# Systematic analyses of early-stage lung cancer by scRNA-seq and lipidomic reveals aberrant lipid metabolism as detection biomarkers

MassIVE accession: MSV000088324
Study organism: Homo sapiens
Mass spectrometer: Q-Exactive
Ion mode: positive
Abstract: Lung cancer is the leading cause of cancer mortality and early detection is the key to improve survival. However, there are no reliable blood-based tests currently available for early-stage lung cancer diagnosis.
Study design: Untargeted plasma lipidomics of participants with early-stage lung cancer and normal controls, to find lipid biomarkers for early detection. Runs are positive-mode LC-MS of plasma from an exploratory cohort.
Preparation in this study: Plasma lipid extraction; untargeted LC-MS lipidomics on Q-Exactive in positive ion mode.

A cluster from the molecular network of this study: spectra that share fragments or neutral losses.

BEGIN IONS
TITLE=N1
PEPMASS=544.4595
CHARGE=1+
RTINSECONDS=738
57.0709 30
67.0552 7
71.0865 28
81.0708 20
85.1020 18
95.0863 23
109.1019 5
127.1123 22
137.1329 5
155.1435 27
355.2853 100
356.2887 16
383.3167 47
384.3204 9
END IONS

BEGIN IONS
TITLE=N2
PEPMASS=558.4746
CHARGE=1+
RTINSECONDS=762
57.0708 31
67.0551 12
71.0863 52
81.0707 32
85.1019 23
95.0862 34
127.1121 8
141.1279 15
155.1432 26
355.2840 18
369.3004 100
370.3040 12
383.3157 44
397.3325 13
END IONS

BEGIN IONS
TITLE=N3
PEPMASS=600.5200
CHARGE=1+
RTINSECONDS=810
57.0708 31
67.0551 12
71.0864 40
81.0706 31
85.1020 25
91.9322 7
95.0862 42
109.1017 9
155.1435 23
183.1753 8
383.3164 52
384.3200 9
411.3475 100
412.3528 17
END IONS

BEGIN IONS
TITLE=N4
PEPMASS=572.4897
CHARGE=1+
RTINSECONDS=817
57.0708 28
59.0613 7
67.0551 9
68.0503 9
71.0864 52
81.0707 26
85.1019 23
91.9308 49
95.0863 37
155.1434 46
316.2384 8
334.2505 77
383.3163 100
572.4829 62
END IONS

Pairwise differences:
N2 to N3: +42.0454, +C3H6
N1 to N2: +14.0151, +CH2
N4 to N3: +28.0303, +C2H4

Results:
N2: Ion C32H64NO6+, likely [M+NH4]+ of C32H60O6; structure open.
N3: [M+NH4]+ of TG 32:0, C35H66O6 (rule-based lipid annotation).
N1: Ion C31H62NO6+, likely [M+NH4]+ of C31H58O6; structure open. Likely class: Glycerolipids.
N4: Level 3: TG 30:0 | C33H62O6 | [M+NH4]+.
